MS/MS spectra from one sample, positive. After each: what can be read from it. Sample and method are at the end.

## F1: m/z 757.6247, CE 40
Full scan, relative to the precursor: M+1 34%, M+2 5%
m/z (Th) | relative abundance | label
60.0816 | 53 | C3H10N+
86.0969 | 268 | C5H12N+
124.9998 | 197 | C2H6O4P+
184.0729 | 999 | C5H15NO4P+
Call: [M+H]+ of SM 38:2;O2, C43H85N2O6P (rule-based lipid annotation). It comes off at 9.0 min.

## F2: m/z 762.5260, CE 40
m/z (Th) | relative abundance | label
60.0816 | 75 | C3H10N+
71.0736 | 48 | 
86.0969 | 340 | C5H12N+
87.1002 | 74 | 
98.9844 | 55 | H4O4P+
124.9998 | 264 | C2H6O4P+
184.0730 | 999 | C5H15NO4P+
185.0765 | 265 | 
186.0773 | 106 | 
385.2723 | 107 | C18H42O6P+
Call: C40H77NO10P+; most likely C40H76NO10P as [M+H]+. No structure assigned. Likely class: Glycerophospholipids. Estimated probability 0.96. It comes off at 9.0 min.

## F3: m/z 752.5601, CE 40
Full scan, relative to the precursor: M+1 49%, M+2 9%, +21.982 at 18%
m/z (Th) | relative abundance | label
57.0344 | 234 | C3H5O+
57.0707 | 640 | C4H9+
67.0549 | 72 | C5H7+
71.0862 | 478 | C5H11+
79.0548 | 56 | C6H7+
81.0706 | 59 | C6H9+
85.1017 | 293 | C6H13+
88.1125 | 93 | C5H14N+
91.0546 | 65 | C7H7+
611.5388 | 999 | C41H71O3+
Call: Ion formula C43H79NO7P+; adduct and structure open. Estimated probability 0.92. It comes off at 9.0 min.

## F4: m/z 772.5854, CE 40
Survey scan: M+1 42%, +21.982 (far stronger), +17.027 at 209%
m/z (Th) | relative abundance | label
60.0816 | 71 | C3H10N+
86.0969 | 301 | C5H12N+
98.9846 | 41 | H4O4P+
124.9997 | 203 | C2H6O4P+
184.0730 | 999 | C5H15NO4P+
185.0763 | 46 | 
Call: Ion formula C43H83NO8P+; adduct and structure open. Likely class: Glycerophospholipids. Estimated probability 0.99. It comes off at 9.0 min.

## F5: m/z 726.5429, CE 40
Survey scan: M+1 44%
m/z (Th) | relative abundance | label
55.0551 | 115 | C4H7+
67.0550 | 289 | C5H7+
69.0706 | 132 | C5H9+
79.0548 | 111 | C6H7+
81.0704 | 296 | C6H9+
91.0547 | 72 | C7H7+
93.0703 | 88 | C7H9+
95.0859 | 210 | C7H11+
337.2727 | 999 | C21H37O3+
390.2756 | 272 | C20H41NO4P+
Call: Ion formula C41H77NO7P+; adduct and structure open. Likely class: Glycerophospholipids. Estimated probability 1.00. It comes off at 9.0 min.

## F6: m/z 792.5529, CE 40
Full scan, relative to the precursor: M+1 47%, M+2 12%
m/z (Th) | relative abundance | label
57.0707 | 160 | C4H9+
67.0550 | 213 | C5H7+
71.0862 | 107 | C5H11+
79.0548 | 167 | C6H7+
81.0704 | 143 | C6H9+
91.0547 | 281 | C7H7+
93.0703 | 112 | C7H9+
95.0859 | 147 | C7H11+
105.0701 | 115 | C8H9+
651.5338 | 999 | 
Call: phosphatidylethanolamine; PE 40:6; C45H78NO8P; [M+H]+. It comes off at 9.1 min.

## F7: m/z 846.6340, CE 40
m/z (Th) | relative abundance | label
60.0817 | 52 | C3H10N+
86.0969 | 301 | C5H12N+
124.9998 | 207 | C2H6O4P+
184.0731 | 999 | C5H15NO4P+
568.3372 | 53 | 
Call: Lipid: PC O-42:7 (C50H88NO7P, [M+H]+). It comes off at 9.2 min.

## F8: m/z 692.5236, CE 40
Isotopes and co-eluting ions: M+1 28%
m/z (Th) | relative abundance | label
57.0708 | 240 | C4H9+
67.0550 | 98 | C5H7+
69.0706 | 62 | C5H9+
71.0862 | 164 | C5H11+
81.0704 | 120 | C6H9+
83.0859 | 56 | C6H11+
85.1018 | 93 | C6H13+
95.0859 | 187 | C7H11+
109.1013 | 76 | C8H13+
551.5021 | 999 | C35H67O4+
Call: PE 32:0, C37H74NO8P, [M+H]+; phosphatidylethanolamine by its class-specific fragments. It comes off at 9.2 min.

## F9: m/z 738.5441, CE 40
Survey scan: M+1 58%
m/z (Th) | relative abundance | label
67.0550 | 281 | C5H7+
79.0546 | 234 | C6H7+
81.0705 | 261 | C6H9+
91.0547 | 398 | C7H7+
93.0702 | 208 | C7H9+
95.0859 | 215 | C7H11+
105.0702 | 186 | C8H9+
280.2993 | 174 | C19H38N+
361.2729 | 999 | C23H37O3+
378.2762 | 400 | C19H41NO4P+
Call: Ion formula C42H77NO7P+; adduct and structure open. Likely class: Glycerophospholipids. Estimated probability 1.00. It comes off at 9.2 min.

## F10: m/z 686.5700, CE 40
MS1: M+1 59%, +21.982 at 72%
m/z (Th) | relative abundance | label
57.0706 | 280 | C4H9+
67.0549 | 273 | C5H7+
79.0548 | 201 | C6H7+
81.0704 | 245 | C6H9+
91.0547 | 240 | C7H7+
93.0702 | 132 | C7H9+
95.0859 | 124 | C7H11+
105.0702 | 135 | C8H9+
119.0854 | 136 | C9H11+
341.3043 | 999 | C21H41O3+
Call: Lipid: DG 18:0_22:6 (C43H72O5, [M+NH4]+). It comes off at 9.3 min.

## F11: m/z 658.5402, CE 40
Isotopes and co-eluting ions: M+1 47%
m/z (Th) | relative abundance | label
55.0551 | 255 | C4H7+
67.0549 | 437 | C5H7+
79.0548 | 263 | C6H7+
81.0705 | 559 | C6H9+
91.0547 | 295 | C7H7+
93.0704 | 321 | C7H9+
95.0859 | 456 | C7H11+
119.0855 | 280 | C9H11+
313.2737 | 264 | C19H37O3+
337.2729 | 999 | C21H37O3+
Call: Ion formula C41H72NO5+; adduct and structure open. Estimated probability 1.00. It comes off at 9.3 min.

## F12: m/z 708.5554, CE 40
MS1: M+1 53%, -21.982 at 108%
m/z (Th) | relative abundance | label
67.0549 | 610 | C5H7+
79.0549 | 477 | C6H7+
81.0704 | 484 | C6H9+
91.0548 | 497 | C7H7+
327.0766 | 800 | 
363.2878 | 999 | C21H40NaO3+
383.1400 | 473 | 
439.2009 | 703 | 
495.2646 | 691 | 
607.3915 | 650 | 
Call: Ion formula C43H75NNaO5+; adduct and structure open. Another ion of the same compound would help confirm this. Estimated probability 0.97. It comes off at 9.3 min.

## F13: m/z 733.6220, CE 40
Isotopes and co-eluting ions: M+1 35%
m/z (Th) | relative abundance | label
60.0815 | 53 | C3H10N+
86.0969 | 300 | C5H12N+
124.9998 | 220 | C2H6O4P+
184.0729 | 999 | C5H15NO4P+
Call: Level 3: SM 36:0;O2 | C41H85N2O6P | [M+H]+. Only the total of carbons and double bonds is known. It comes off at 9.3 min.

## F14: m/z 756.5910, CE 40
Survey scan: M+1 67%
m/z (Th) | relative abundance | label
60.0816 | 46 | C3H10N+
86.0969 | 322 | C5H12N+
98.9844 | 45 | H4O4P+
124.9998 | 214 | C2H6O4P+
184.0729 | 999 | C5H15NO4P+
Call: Ion formula C43H83NO7P+; adduct and structure open. Likely class: Glycerophospholipids. Estimated probability 0.99. It comes off at 9.3 min.

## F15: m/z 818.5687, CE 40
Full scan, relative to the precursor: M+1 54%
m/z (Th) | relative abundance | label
67.0549 | 197 | C5H7+
79.0548 | 150 | C6H7+
81.0704 | 154 | C6H9+
86.0969 | 299 | C5H12N+
91.0547 | 216 | C7H7+
93.0703 | 121 | C7H9+
95.0859 | 136 | C7H11+
124.9998 | 209 | C2H6O4P+
184.0730 | 999 | C5H15NO4P+
677.5491 | 893 | 
Call: Ion formula C47H81NO8P+; adduct and structure open. Likely class: Glycerophospholipids. Estimated probability 0.96. It comes off at 9.3 min.

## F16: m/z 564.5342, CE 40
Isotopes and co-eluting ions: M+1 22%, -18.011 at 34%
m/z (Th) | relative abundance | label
56.0503 | 74 | C3H6N+
67.0550 | 91 | C5H7+
82.0658 | 175 | C5H8N+
88.1124 | 74 | C5H14N+
115.1068 | 76 | 
153.1041 | 86 | 
155.0721 | 83 | 
262.2527 | 999 | C18H32N+
280.2643 | 105 | C18H34NO+
392.2938 | 80 | 
Call: C36H70NO3+; most likely C36H69NO3 as [M+H]+. No structure assigned. Estimated probability 0.92. It comes off at 9.3 min.

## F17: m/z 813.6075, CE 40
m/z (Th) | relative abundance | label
60.0816 | 60 | C3H10N+
71.0736 | 42 | 
86.0969 | 301 | C5H12N+
87.1001 | 50 | 
98.9845 | 47 | 
124.9998 | 228 | 
184.0730 | 999 | 
185.0765 | 184 | 
186.0773 | 65 | 
Call: Ion formula C43H87N2NaO8P+; adduct and structure open. Another ion of the same compound would help confirm this. Estimated probability 0.91. It comes off at 9.4 min.

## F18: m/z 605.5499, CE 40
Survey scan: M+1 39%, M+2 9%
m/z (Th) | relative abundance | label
55.0551 | 247 | C4H7+
57.0707 | 359 | C4H9+
67.0549 | 338 | C5H7+
69.0705 | 291 | C5H9+
71.0862 | 232 | C5H11+
81.0704 | 382 | C6H9+
83.0861 | 189 | C6H11+
95.0859 | 388 | C7H11+
97.1015 | 151 | C7H13+
605.5490 | 999 | C39H73O4+ (precursor)
Call: Ion formula C39H73O4+; adduct and structure open. Estimated probability 1.00. It comes off at 9.5 min.

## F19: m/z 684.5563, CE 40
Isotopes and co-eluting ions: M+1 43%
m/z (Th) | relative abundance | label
55.0550 | 315 | C4H7+
67.0550 | 999 | C5H7+
69.0705 | 309 | C5H9+
79.0547 | 379 | C6H7+
81.0706 | 860 | C6H9+
91.0546 | 669 | C7H7+
93.0702 | 396 | C7H9+
95.0859 | 650 | C7H11+
337.2733 | 842 | C21H37O3+
387.2887 | 588 | C25H39O3+
Call: C43H74NO5+; most likely C43H70O5 as [M+NH4]+. No structure assigned. Likely class: Glycerolipids. Estimated probability 0.96. It comes off at 9.5 min.

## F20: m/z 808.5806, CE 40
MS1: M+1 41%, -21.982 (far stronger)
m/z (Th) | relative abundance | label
67.0550 | 282 | C5H7+
81.0705 | 248 | C6H9+
86.0970 | 999 | C5H12N+
95.0860 | 212 | C7H11+
124.9999 | 238 | 
146.9815 | 930 | C2H5NaO4P+
184.0731 | 986 | 
625.5156 | 663 | 
749.5076 | 544 | C41H75NaO8P+ (loss of C3H9N)
808.5798 | 557 | C44H84NNaO8P+ (precursor)
Call: Ion formula probably C44H84NNaO8P+. Estimated probability 0.52. It comes off at 9.6 min.

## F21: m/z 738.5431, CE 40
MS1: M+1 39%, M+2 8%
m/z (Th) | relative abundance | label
67.0550 | 328 | C5H7+
74.0971 | 290 | C4H12N+
79.0548 | 290 | C6H7+
81.0704 | 254 | C6H9+
91.0546 | 343 | C7H7+
93.0703 | 246 | C7H9+
95.0859 | 182 | C7H11+
105.0701 | 167 | C8H9+
361.2728 | 999 | C23H37O3+
378.2758 | 392 | C19H41NO4P+
Call: Ion formula C42H77NO7P+; adduct and structure open. Likely class: Glycerophospholipids. Estimated probability 1.00. It comes off at 9.7 min.

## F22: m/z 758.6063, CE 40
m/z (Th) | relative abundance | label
60.0816 | 59 | C3H10N+
86.0970 | 291 | C5H12N+
124.9998 | 213 | C2H6O4P+
184.0730 | 999 | C5H15NO4P+
Call: C43H85NO7P+; most likely C43H84NO7P as [M+H]+. No structure assigned. Likely class: Glycerophospholipids. Estimated probability 0.98. It comes off at 9.8 min.

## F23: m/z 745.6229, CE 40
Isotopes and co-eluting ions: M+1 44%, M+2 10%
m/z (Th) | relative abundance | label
60.0816 | 59 | C3H10N+
86.0969 | 270 | C5H12N+
124.9998 | 199 | C2H6O4P+
184.0730 | 999 | C5H15NO4P+
Call: Lipid: SM 37:1;O2 (C42H85N2O6P, [M+H]+). It comes off at 9.9 min.

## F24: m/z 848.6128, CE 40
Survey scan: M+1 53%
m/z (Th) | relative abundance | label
60.0816 | 53 | C3H10N+
71.0736 | 40 | 
86.0969 | 292 | C5H12N+
98.9845 | 41 | H4O4P+
124.9998 | 202 | C2H6O4P+
184.0730 | 999 | C5H15NO4P+
Call: Ion formula C49H87NO8P+; adduct and structure open. Likely class: Glycerophospholipids. Estimated probability 0.99. It comes off at 9.9 min.

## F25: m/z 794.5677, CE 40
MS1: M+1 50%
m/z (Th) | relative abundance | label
57.0708 | 146 | C4H9+
67.0550 | 198 | C5H7+
71.0863 | 81 | C5H11+
79.0549 | 156 | C6H7+
81.0705 | 168 | C6H9+
91.0547 | 221 | C7H7+
93.0703 | 100 | C7H9+
95.0860 | 156 | C7H11+
105.0702 | 98 | C8H9+
653.5494 | 999 | 
Call: Lipid: PE 40:5 (C45H80NO8P, [M+H]+). It comes off at 9.9 min.

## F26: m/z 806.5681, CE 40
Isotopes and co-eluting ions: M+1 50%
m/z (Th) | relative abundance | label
60.0816 | 52 | C3H10N+
86.0969 | 288 | C5H12N+
91.0546 | 50 | C7H7+
124.9998 | 201 | C2H6O4P+
184.0730 | 999 | C5H15NO4P+
665.5496 | 192 | 
Call: Ion formula C46H81NO8P+; adduct and structure open. Likely class: Glycerophospholipids. Estimated probability 1.00. It comes off at 9.9 min.

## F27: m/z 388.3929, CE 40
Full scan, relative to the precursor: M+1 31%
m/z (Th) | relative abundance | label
58.0659 | 400 | C3H8N+
60.0819 | 54 | C3H10N+
88.1128 | 138 | C5H14N+
89.0606 | 104 | 
91.0547 | 786 | C7H7+
102.1280 | 42 | C6H16N+
119.0855 | 246 | C9H11+
296.3297 | 213 | 
371.2289 | 54 | 
388.3924 | 999 | C27H50N+ (precursor)
Call: Ion formula C27H50N+; adduct and structure open. Likely class: Benzene and substituted derivatives. Estimated probability 1.00. It comes off at 10.0 min.

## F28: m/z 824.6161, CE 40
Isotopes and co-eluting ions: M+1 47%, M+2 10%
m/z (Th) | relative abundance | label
60.0816 | 65 | C3H10N+
86.0970 | 324 | C5H12N+
98.9845 | 47 | H4O4P+
124.9998 | 202 | C2H6O4P+
184.0730 | 999 | C5H15NO4P+
Call: Ion formula C47H87NO8P+; adduct and structure open. Likely class: Glycerophospholipids. Estimated probability 0.99. It comes off at 10.0 min.

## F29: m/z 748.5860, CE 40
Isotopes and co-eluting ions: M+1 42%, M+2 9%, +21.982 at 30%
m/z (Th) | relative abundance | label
60.0816 | 52 | C3H10N+
86.0969 | 260 | C5H12N+
124.9998 | 182 | C2H6O4P+
184.0729 | 999 | C5H15NO4P+
Call: phosphatidylcholine; PC 33:0; C41H82NO8P; [M+H]+. It comes off at 10.1 min.

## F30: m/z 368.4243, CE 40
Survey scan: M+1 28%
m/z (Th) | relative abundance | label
57.0706 | 72 | C4H9+
60.0816 | 56 | C3H10N+
71.0861 | 32 | C5H11+
98.1283 | 23 | 
137.9110 | 22 | 
200.2375 | 45 | C13H30N+
283.1606 | 23 | 
368.4244 | 999 | C25H54N+ (precursor)
Call: Ion formula C25H54N+; adduct and structure open. Likely class: Organonitrogen compounds. Estimated probability 1.00. It comes off at 10.1 min.

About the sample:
Sample origin: Mus musculus
MS platform: Thermo Q Exactive Plus Orbitrap
Time: 3 days post-surgery
Genotype: Fgf21 floxed control (wild type)
Method: positive ion mode, reversed phase C18
Material: heart
Treatment: sham surgery (control)
Sample: sample source: Heart
Data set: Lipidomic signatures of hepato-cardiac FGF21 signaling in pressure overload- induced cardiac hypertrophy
